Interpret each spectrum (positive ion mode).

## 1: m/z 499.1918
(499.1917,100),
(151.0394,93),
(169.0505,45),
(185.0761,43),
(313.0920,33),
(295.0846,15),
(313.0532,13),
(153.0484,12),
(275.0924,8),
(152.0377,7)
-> Ion C25H32NaO9+, likely [M+Na]+ of C25H32O9; structure open. Another ion of the same compound would help confirm this. (p = 0.90). Observed at 3.3 min.
Annotated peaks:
m/z 499.1917 C25H32NaO9+ precursor
m/z 295.0846 C14H15O7+
m/z 275.0924 C15H15O5+
m/z 169.0505 C8H9O4+
m/z 151.0394 C8H7O3+

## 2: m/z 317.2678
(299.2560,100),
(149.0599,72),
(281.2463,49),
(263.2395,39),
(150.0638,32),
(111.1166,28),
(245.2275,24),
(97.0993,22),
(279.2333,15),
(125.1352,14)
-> Ion C18H37O4+, likely [M+H]+ of C18H36O4; structure open. (p = 0.90). Observed at 5.6 min.
Candidates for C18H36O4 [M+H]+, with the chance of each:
9,10-Dihydroxystearic acid, CCCCCCCCC(O)C(O)CCCCCCCC(=O)O (0.15)
4,14-dihydroxy-octadecanoic acid, CCCCC(O)CCCCCCCCCC(O)CCC(=O)O (0.03)
none of these (0.82)
Annotated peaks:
m/z 299.2560 C18H35O3+
m/z 281.2463 C18H33O2+
m/z 263.2395 C18H31O+
m/z 245.2275 C18H29+
m/z 111.1166 C8H15+

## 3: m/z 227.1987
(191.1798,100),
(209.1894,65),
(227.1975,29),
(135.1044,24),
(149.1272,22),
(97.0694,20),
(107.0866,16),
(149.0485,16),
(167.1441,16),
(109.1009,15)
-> Ion C14H27O2+, likely [M+H]+ of C14H26O2; structure open. (p = 0.92). Observed at 6.5 min.
Candidates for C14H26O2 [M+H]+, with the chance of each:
delta-Tetradecalactone, CCCCCCCCCC1CCCC(=O)O1 (0.24)
5-(5-methylnonyl)oxolan-2-one, CCCCC(C)CCCCC1CCC(=O)O1 (0.18)
gamma-Tetradecalactone, CCCCCCCCCCC1CCC(=O)O1 (0.12)
none of these (0.46)
Annotated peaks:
m/z 209.1894 C14H25O+
m/z 191.1798 C14H23+
m/z 167.1441 C11H19O+
m/z 109.1009 C8H13+
m/z 107.0866 C8H11+

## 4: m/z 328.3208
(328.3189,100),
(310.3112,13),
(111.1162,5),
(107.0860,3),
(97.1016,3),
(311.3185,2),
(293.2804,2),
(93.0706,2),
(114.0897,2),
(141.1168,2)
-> Composition C20H42NO2+; not identified further. (p = 0.99). Observed at 7.8 min.
Annotated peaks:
m/z 328.3189 C20H42NO2+ precursor
m/z 310.3112 C20H40NO+
m/z 114.0897 C6H12NO+
m/z 111.1162 C8H15+
m/z 107.0860 C8H11+
m/z 97.1016 C7H13+
m/z 93.0706 C7H9+

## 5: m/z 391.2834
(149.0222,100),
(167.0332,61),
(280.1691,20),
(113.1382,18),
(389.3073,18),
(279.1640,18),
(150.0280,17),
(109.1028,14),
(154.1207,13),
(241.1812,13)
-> Ion C24H39O4+, likely [M+H]+ of C24H38O4; structure open. Likely class: Benzene and substituted derivatives. (p = 0.91). Observed at 8.4 min.
Annotated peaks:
m/z 241.1812 C14H25O3+
m/z 167.0332 C8H7O4+
m/z 149.0222 C8H5O3+
m/z 109.1028 C8H13+

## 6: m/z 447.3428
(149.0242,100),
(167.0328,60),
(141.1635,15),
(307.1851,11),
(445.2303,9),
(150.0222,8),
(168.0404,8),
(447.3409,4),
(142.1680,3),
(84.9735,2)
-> Ion C28H47O4+, likely [M+H]+ of C28H46O4; structure open. (p = 0.91). Observed at 9.2 min.
Candidates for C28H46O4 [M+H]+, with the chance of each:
bis(3-ethyl-2-methylheptan-2-yl) benzene-1,2-dicarboxylate, CCCCC(CC)C(C)(C)OC(=O)c1ccccc1C(=O)OC(C)(C)C(CC)CCCC (0.07)
bis(2-propylheptyl) benzene-1,2-dicarboxylate, CCCCCC(CCC)COC(=O)c1ccccc1C(=O)OCC(CCC)CCCCC (0.06)
CC(CCC(=O)OC(C)(C)C)C1CCC2C3C(O)CC4CC(=O)CCC4(C)C3CCC12C (0.05)
none of these (0.82)
Annotated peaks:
m/z 167.0328 C8H7O4+
m/z 149.0242 C8H5O3+
m/z 141.1635 C10H21+

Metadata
Organism or sample type: Homo sapiens
Acquired on: maXis
Sample: treatment: decomposition of donor body outdoors; material: skin swab; clinical group: deceased; method: reverse phase C18, positive ESI, maXis II; extract: 80% methanol
Title: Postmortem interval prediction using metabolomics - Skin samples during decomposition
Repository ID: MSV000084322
